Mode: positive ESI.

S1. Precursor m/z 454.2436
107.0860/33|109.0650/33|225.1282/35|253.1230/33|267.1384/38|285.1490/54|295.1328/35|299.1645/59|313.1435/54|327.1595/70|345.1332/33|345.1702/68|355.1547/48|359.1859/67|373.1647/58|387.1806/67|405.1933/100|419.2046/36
Likely formula C23H32O8 ([M+NH4]+, ion C23H36NO8+). It comes off at 9.5 min.
Peak assignments: 405.1933 C22H29O7+ (CH7NO lost); 387.1806 C22H27O6+ (CH9NO2 lost); 373.1647 C21H25O6+ (C2H11NO2 lost); 359.1859 C21H27O5+ (C2H9NO3 lost); 355.1547 C21H23O5+ (C2H13NO3 lost); 345.1702 C20H25O5+ (C3H11NO3 lost); 327.1595 C20H23O4+ (C3H13NO4 lost); 225.1282 C16H17O+; 109.0650 C7H9O+; 107.0860 C8H11+

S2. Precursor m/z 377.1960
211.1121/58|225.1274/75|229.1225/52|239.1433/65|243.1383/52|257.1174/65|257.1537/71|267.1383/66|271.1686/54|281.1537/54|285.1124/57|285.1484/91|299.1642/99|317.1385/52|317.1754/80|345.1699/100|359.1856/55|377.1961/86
Composition C21H29O6+; not identified further. It comes off at 9.6 min.
Peak assignments: 377.1961 C21H29O6+ (precursor); 359.1856 C21H27O5+ (H2O lost); 345.1699 C20H25O5+ (CH4O lost); 317.1754 C19H25O4+ (C2H4O2 lost); 317.1385 C18H21O5+ (C3H8O lost); 299.1642 C19H23O3+ (C2H6O3 lost); 285.1484 C18H21O3+ (C3H8O3 lost); 281.1537 C19H21O2+ (C2H8O4 lost); 267.1383 C18H19O2+ (C3H10O4 lost); 257.1537 C17H21O2+ (C4H8O4 lost); 257.1174 C16H17O3+ (C5H12O3 lost); 243.1383 C16H19O2+ (C5H10O4 lost); 239.1433 C17H19O+ (C4H10O5 lost); 229.1225 C15H17O2+ (C6H12O4 lost); 225.1274 C16H17O+ (C5H12O5 lost); 211.1121 C15H15O+ (C6H14O5 lost)

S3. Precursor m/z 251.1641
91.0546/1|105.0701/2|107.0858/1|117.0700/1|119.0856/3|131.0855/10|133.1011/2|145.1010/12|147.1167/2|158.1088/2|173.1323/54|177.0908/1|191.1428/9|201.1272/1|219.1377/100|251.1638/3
Composition C15H23O3+; not identified further. It comes off at 9.6 min.
Peak assignments: 251.1638 C15H23O3+ (precursor); 219.1377 C14H19O2+ (CH4O lost); 191.1428 C13H19O+ (C2H4O2 lost); 173.1323 C13H17+ (C2H6O3 lost); 145.1010 C11H13+ (C4H10O3 lost); 131.0855 C10H11+ (C5H12O3 lost)

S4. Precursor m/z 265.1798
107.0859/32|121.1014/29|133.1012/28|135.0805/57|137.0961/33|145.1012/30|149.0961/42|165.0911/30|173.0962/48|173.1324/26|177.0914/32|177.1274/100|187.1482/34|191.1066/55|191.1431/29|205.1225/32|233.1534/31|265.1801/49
Composition C16H25O3+; not identified further. It comes off at 9.6 min.
Peak assignments: 265.1801 C16H25O3+ (precursor); 233.1534 C15H21O2+ (CH4O lost); 205.1225 C13H17O2+ (C3H8O lost); 191.1431 C13H19O+ (C3H6O2 lost); 191.1066 C12H15O2+ (C4H10O lost); 187.1482 C14H19+ (C2H6O3 lost); 177.1274 C12H17O+ (C4H8O2 lost); 177.0914 C11H13O2+ (C5H12O lost); 173.1324 C13H17+ (C3H8O3 lost); 165.0911 C10H13O2+ (C6H12O lost); 149.0961 C10H13O+ (C6H12O2 lost); 145.1012 C11H13+ (C5H12O3 lost); 137.0961 C9H13O+ (C7H12O2 lost); 135.0805 C9H11O+ (C7H14O2 lost); 133.1012 C10H13+ (C6H12O3 lost); 121.1014 C9H13+ (C7H12O3 lost); 107.0859 C8H11+ (C8H14O3 lost)

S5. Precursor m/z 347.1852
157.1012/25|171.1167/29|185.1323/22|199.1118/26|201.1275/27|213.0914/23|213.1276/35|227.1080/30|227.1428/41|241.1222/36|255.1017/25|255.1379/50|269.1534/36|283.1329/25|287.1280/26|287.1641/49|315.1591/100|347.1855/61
Composition C20H27O5+; not identified further. It comes off at 9.6 min.
Peak assignments: 347.1855 C20H27O5+ (precursor); 315.1591 C19H23O4+ (CH4O lost); 287.1641 C18H23O3+ (C2H4O2 lost); 287.1280 C17H19O4+ (C3H8O lost); 283.1329 C18H19O3+ (C2H8O2 lost); 269.1534 C18H21O2+ (C2H6O3 lost); 255.1379 C17H19O2+ (C3H8O3 lost); 241.1222 C16H17O2+ (C4H10O3 lost); 227.1428 C16H19O+ (C4H8O4 lost); 227.1080 C15H15O2+ (C5H12O3 lost); 213.1276 C15H17O+ (C5H10O4 lost); 213.0914 C14H13O2+ (C6H14O3 lost); 201.1275 C14H17O+ (C6H10O4 lost); 199.1118 C14H15O+ (C6H12O4 lost); 185.1323 C14H17+ (C6H10O5 lost); 171.1167 C13H15+ (C7H12O5 lost); 157.1012 C12H13+ (C8H14O5 lost)

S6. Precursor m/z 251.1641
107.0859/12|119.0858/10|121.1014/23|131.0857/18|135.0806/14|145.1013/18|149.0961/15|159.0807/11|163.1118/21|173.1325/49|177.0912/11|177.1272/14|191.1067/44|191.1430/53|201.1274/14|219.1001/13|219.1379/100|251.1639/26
Likely formula C15H22O3 ([M+H]+, ion C15H23O3+). It comes off at 9.7 min.
Peak assignments: 251.1639 C15H23O3+ (precursor); 219.1379 C14H19O2+ (CH4O lost); 201.1274 C14H17O+ (CH6O2 lost); 191.1430 C13H19O+ (C2H4O2 lost); 191.1067 C12H15O2+ (C3H8O lost); 177.1272 C12H17O+ (C3H6O2 lost); 177.0912 C11H13O2+ (C4H10O lost); 173.1325 C13H17+ (C2H6O3 lost); 163.1118 C11H15O+ (C4H8O2 lost); 149.0961 C10H13O+ (C5H10O2 lost); 145.1013 C11H13+ (C4H10O3 lost); 135.0806 C9H11O+ (C6H12O2 lost); 131.0857 C10H11+ (C5H12O3 lost); 121.1014 C9H13+ (C6H10O3 lost); 119.0858 C9H11+ (C6H12O3 lost); 107.0859 C8H11+ (C7H12O3 lost)

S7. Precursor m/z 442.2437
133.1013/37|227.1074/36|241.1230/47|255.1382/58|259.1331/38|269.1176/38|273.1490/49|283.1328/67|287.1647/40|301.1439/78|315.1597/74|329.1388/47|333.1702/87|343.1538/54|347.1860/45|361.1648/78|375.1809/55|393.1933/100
Composition C22H36NO8+; not identified further. It comes off at 9.7 min.
Peak assignments: 393.1933 C21H29O7+ (CH7NO lost); 375.1809 C21H27O6+ (CH9NO2 lost); 361.1648 C20H25O6+ (C2H11NO2 lost); 347.1860 C20H27O5+ (C2H9NO3 lost); 343.1538 C20H23O5+ (C2H13NO3 lost); 333.1702 C19H25O5+ (C3H11NO3 lost); 329.1388 C19H21O5+ (C3H15NO3 lost); 315.1597 C19H23O4+ (C3H13NO4 lost); 241.1230 C16H17O2+; 227.1074 C15H15O2+; 133.1013 C10H13+

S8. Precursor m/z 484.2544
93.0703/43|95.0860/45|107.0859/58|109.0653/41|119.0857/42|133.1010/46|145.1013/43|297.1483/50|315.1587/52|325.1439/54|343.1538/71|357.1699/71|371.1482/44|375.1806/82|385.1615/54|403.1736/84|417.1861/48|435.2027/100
Composition C24H38NO9+; not identified further. It comes off at 9.7 min.
Peak assignments: 435.2027 C23H31O8+ (CH7NO lost); 375.1806 C21H27O6+ (C3H11NO3 lost); 357.1699 C21H25O5+ (C3H13NO4 lost); 145.1013 C11H13+; 133.1010 C10H13+; 119.0857 C9H11+; 109.0653 C7H9O+; 107.0859 C8H11+; 95.0860 C7H11+; 93.0703 C7H9+

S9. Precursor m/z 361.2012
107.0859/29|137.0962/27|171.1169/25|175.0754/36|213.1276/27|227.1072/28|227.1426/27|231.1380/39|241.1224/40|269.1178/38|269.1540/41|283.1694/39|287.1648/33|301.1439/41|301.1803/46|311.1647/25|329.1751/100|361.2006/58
Composition C21H29O5+; not identified further. It comes off at 9.7 min.
Peak assignments: 361.2006 C21H29O5+ (precursor); 329.1751 C20H25O4+ (CH4O lost); 311.1647 C20H23O3+ (CH6O2 lost); 301.1803 C19H25O3+ (C2H4O2 lost); 301.1439 C18H21O4+ (C3H8O lost); 287.1648 C18H23O3+ (C3H6O2 lost); 283.1694 C19H23O2+ (C2H6O3 lost); 269.1540 C18H21O2+ (C3H8O3 lost); 241.1224 C16H17O2+ (C5H12O3 lost); 231.1380 C15H19O2+ (C6H10O3 lost); 227.1072 C15H15O2+ (C6H14O3 lost); 213.1276 C15H17O+ (C6H12O4 lost); 175.0754 C11H11O2+ (C10H18O3 lost); 171.1169 C13H15+ (C8H14O5 lost); 137.0962 C9H13O+; 107.0859 C8H11+

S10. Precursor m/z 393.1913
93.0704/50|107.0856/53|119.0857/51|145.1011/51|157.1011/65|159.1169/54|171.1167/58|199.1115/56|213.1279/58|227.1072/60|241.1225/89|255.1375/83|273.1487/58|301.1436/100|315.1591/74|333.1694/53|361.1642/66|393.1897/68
Composition C21H29O7+; not identified further. This ion alone may not settle the call. It comes off at 9.8 min.
Peak assignments: 393.1897 C21H29O7+ (precursor); 361.1642 C20H25O6+ (CH4O lost); 333.1694 C19H25O5+ (C2H4O2 lost); 315.1591 C19H23O4+ (C2H6O3 lost); 301.1436 C18H21O4+ (C3H8O3 lost); 273.1487 C17H21O3+ (C4H8O4 lost); 241.1225 C16H17O2+ (C5H12O5 lost); 227.1072 C15H15O2+ (C6H14O5 lost); 213.1279 C15H17O+ (C6H12O6 lost); 199.1115 C14H15O+ (C7H14O6 lost); 171.1167 C13H15+; 159.1169 C12H15+; 157.1011 C12H13+; 145.1011 C11H13+; 119.0857 C9H11+; 107.0856 C8H11+; 93.0704 C7H9+

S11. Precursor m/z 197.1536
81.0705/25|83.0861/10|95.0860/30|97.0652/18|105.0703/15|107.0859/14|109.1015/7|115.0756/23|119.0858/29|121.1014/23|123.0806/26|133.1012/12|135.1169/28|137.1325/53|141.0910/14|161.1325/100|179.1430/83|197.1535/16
Composition C12H21O2+; not identified further. It comes off at 9.8 min.
Peak assignments: 197.1535 C12H21O2+ (precursor); 179.1430 C12H19O+ (H2O lost); 161.1325 C12H17+ (2 H2O lost); 141.0910 C8H13O2+ (C4H8 lost); 137.1325 C10H17+ (C2H4O2 lost); 135.1169 C10H15+ (C2H6O2 lost); 133.1012 C10H13+ (C2H8O2 lost); 123.0806 C8H11O+ (C4H10O lost); 121.1014 C9H13+ (C3H8O2 lost); 119.0858 C9H11+ (C3H10O2 lost); 115.0756 C6H11O2+ (C6H10 lost); 109.1015 C8H13+ (C4H8O2 lost); 107.0859 C8H11+ (C4H10O2 lost); 105.0703 C8H9+ (C4H12O2 lost); 97.0652 C6H9O+ (C6H12O lost); 95.0860 C7H11+ (C5H10O2 lost); 83.0861 C6H11+ (C6H10O2 lost); 81.0705 C6H9+ (C6H12O2 lost)

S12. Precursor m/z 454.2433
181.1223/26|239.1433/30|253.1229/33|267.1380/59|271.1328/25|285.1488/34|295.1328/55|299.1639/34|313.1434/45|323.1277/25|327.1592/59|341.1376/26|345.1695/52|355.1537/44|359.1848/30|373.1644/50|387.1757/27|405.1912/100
Likely formula C23H32O8 ([M+NH4]+, ion C23H36NO8+). It comes off at 9.8 min.
Peak assignments: 405.1912 C22H29O7+ (CH7NO lost); 373.1644 C21H25O6+ (C2H11NO2 lost); 359.1848 C21H27O5+ (C2H9NO3 lost); 355.1537 C21H23O5+ (C2H13NO3 lost); 345.1695 C20H25O5+ (C3H11NO3 lost); 327.1592 C20H23O4+ (C3H13NO4 lost); 323.1277 C20H19O4+ (C3H17NO4 lost); 239.1433 C17H19O+; 181.1223 C11H17O2+

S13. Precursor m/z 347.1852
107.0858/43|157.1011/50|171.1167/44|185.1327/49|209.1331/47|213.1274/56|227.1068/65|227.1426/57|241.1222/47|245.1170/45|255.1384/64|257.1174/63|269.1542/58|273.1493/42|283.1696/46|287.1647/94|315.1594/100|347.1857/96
Composition C20H27O5+; not identified further. It comes off at 9.8 min.
Peak assignments: 347.1857 C20H27O5+ (precursor); 315.1594 C19H23O4+ (CH4O lost); 287.1647 C18H23O3+ (C2H4O2 lost); 283.1696 C19H23O2+ (CH2O2 + H2O lost); 273.1493 C17H21O3+ (C3H6O2 lost); 269.1542 C18H21O2+ (C2H6O3 lost); 257.1174 C16H17O3+ (C4H10O2 lost); 255.1384 C17H19O2+ (C3H8O3 lost); 245.1170 C15H17O3+ (C5H10O2 lost); 241.1222 C16H17O2+ (C4H10O3 lost); 227.1068 C15H15O2+ (C5H12O3 lost); 213.1274 C15H17O+ (C5H10O4 lost); 209.1331 C16H17+ (C4H10O5 lost); 185.1327 C14H17+ (C6H10O5 lost); 171.1167 C13H15+ (C7H12O5 lost); 157.1011 C12H13+ (C8H14O5 lost); 107.0858 C8H11+

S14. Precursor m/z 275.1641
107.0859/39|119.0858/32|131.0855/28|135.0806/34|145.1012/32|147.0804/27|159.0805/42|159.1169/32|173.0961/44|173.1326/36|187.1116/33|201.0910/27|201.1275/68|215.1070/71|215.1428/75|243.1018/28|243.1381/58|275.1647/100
Composition C17H23O3+; not identified further. It comes off at 9.8 min.
Peak assignments: 275.1647 C17H23O3+ (precursor); 243.1381 C16H19O2+ (CH4O lost); 215.1428 C15H19O+ (C2H4O2 lost); 215.1070 C14H15O2+ (C3H8O lost); 201.1275 C14H17O+ (C3H6O2 lost); 201.0910 C13H13O2+ (C4H10O lost); 187.1116 C13H15O+ (C4H8O2 lost); 173.1326 C13H17+ (C4H6O3 lost); 173.0961 C12H13O+ (C5H10O2 lost); 159.1169 C12H15+ (C5H8O3 lost); 159.0805 C11H11O+ (C6H12O2 lost); 147.0804 C10H11O+ (C7H12O2 lost); 145.1012 C11H13+ (C6H10O3 lost); 135.0806 C9H11O+ (C8H12O2 lost); 131.0855 C10H11+ (C7H12O3 lost); 119.0858 C9H11+ (C8H12O3 lost); 107.0859 C8H11+ (C9H12O3 lost)

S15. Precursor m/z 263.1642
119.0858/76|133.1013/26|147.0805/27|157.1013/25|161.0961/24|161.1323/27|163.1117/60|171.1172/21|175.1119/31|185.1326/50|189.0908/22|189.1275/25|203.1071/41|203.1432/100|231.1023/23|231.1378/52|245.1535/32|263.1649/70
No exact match. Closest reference: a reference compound, COC(=O)C1=CC(O)C23OOC1CC2(C)CCC3C(C)C ([M+H-2H2O]+ 261.1485), shifted by +2.0157 (+H2). That gives C16H23O3+. The formula is firmer than the structure. It comes off at 9.8 min.
Peak assignments: 263.1649 C16H23O3+ (precursor); 245.1535 C16H21O2+ (H2O lost); 231.1378 C15H19O2+ (CH4O lost); 203.1432 C14H19O+ (C2H4O2 lost); 203.1071 C13H15O2+ (C3H8O lost); 189.1275 C13H17O+ (C3H6O2 lost); 189.0908 C12H13O2+ (C4H10O lost); 185.1326 C14H17+ (C2H6O3 lost); 175.1119 C12H15O+ (C4H8O2 lost); 163.1117 C11H15O+ (C5H8O2 lost); 161.1323 C12H17+ (C4H6O3 lost); 161.0961 C11H13O+ (C5H10O2 lost); 157.1013 C12H13+ (C4H10O3 lost); 147.0805 C10H11O+ (C6H12O2 lost); 133.1013 C10H13+ (C6H10O3 lost); 119.0858 C9H11+ (C7H12O3 lost)

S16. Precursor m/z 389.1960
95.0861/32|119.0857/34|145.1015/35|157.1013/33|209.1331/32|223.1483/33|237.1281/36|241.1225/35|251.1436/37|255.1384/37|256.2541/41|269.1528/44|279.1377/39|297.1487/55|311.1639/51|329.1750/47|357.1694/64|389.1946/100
Unassigned. It comes off at 9.8 min.

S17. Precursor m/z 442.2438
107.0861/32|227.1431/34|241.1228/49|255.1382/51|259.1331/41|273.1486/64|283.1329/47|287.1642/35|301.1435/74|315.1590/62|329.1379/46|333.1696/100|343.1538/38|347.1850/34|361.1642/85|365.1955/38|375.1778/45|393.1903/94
Likely formula C22H32O8 ([M+NH4]+, ion C22H36NO8+). It comes off at 9.8 min.
Peak assignments: 393.1903 C21H29O7+ (CH7NO lost); 365.1955 C20H29O6+ (C2H7NO2 lost); 361.1642 C20H25O6+ (C2H11NO2 lost); 347.1850 C20H27O5+ (C2H9NO3 lost); 343.1538 C20H23O5+ (C2H13NO3 lost); 333.1696 C19H25O5+ (C3H11NO3 lost); 329.1379 C19H21O5+ (C3H15NO3 lost); 315.1590 C19H23O4+ (C3H13NO4 lost); 241.1228 C16H17O2+; 227.1431 C16H19O+; 107.0861 C8H11+

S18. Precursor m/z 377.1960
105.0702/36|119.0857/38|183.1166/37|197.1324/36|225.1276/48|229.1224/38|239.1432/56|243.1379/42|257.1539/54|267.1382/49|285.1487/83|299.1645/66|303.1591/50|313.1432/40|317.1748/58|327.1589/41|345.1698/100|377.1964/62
Likely formula C21H28O6 ([M+H]+, ion C21H29O6+). Likely class: Prenol lipids. It comes off at 9.8 min.
Peak assignments: 377.1964 C21H29O6+ (precursor); 345.1698 C20H25O5+ (CH4O lost); 327.1589 C20H23O4+ (CH6O2 lost); 317.1748 C19H25O4+ (C2H4O2 lost); 313.1432 C19H21O4+ (C2H8O2 lost); 303.1591 C18H23O4+ (C3H6O2 lost); 299.1645 C19H23O3+ (C2H6O3 lost); 285.1487 C18H21O3+ (C3H8O3 lost); 267.1382 C18H19O2+ (C3H10O4 lost); 257.1539 C17H21O2+ (C4H8O4 lost); 243.1379 C16H19O2+ (C5H10O4 lost); 239.1432 C17H19O+ (C4H10O5 lost); 229.1224 C15H17O2+ (C6H12O4 lost); 225.1276 C16H17O+ (C5H12O5 lost); 197.1324 C15H17+ (C6H12O6 lost); 183.1166 C14H15+ (C7H14O6 lost); 119.0857 C9H11+; 105.0702 C8H9+

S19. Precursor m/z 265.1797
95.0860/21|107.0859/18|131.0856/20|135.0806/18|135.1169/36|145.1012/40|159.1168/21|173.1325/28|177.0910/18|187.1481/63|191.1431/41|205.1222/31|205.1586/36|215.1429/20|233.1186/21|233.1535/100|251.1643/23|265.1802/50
Likely formula C16H24O3 ([M+H]+, ion C16H25O3+). It comes off at 9.9 min.
Peak assignments: 265.1802 C16H25O3+ (precursor); 251.1643 C15H23O3+ (CH2 lost); 233.1535 C15H21O2+ (CH4O lost); 215.1429 C15H19O+ (CH6O2 lost); 205.1586 C14H21O+ (C2H4O2 lost); 205.1222 C13H17O2+ (C3H8O lost); 191.1431 C13H19O+ (C3H6O2 lost); 187.1481 C14H19+ (C2H6O3 lost); 177.0910 C11H13O2+ (C5H12O lost); 173.1325 C13H17+ (C3H8O3 lost); 159.1168 C12H15+ (C4H10O3 lost); 145.1012 C11H13+ (C5H12O3 lost); 135.1169 C10H15+ (C6H10O3 lost); 135.0806 C9H11O+ (C7H14O2 lost); 131.0856 C10H11+ (C6H14O3 lost); 107.0859 C8H11+ (C8H14O3 lost); 95.0860 C7H11+ (C9H14O3 lost)

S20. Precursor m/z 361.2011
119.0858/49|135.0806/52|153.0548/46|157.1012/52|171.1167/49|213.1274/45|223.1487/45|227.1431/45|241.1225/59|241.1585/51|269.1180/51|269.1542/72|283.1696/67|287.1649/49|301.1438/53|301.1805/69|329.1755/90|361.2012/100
Composition C21H29O5+; not identified further. It comes off at 10.0 min.
Peak assignments: 361.2012 C21H29O5+ (precursor); 329.1755 C20H25O4+ (CH4O lost); 301.1805 C19H25O3+ (C2H4O2 lost); 301.1438 C18H21O4+ (C3H8O lost); 287.1649 C18H23O3+ (C3H6O2 lost); 283.1696 C19H23O2+ (C2H6O3 lost); 269.1542 C18H21O2+ (C3H8O3 lost); 241.1585 C17H21O+ (C4H8O4 lost); 241.1225 C16H17O2+ (C5H12O3 lost); 227.1431 C16H19O+ (C5H10O4 lost); 223.1487 C17H19+ (C4H10O5 lost); 213.1274 C15H17O+ (C6H12O4 lost); 171.1167 C13H15+ (C8H14O5 lost); 157.1012 C12H13+; 153.0548 C8H9O3+; 135.0806 C9H11O+; 119.0858 C9H11+

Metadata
Source given for the study: environmental samples
Mass spectrometer: Q Exactive
Preparation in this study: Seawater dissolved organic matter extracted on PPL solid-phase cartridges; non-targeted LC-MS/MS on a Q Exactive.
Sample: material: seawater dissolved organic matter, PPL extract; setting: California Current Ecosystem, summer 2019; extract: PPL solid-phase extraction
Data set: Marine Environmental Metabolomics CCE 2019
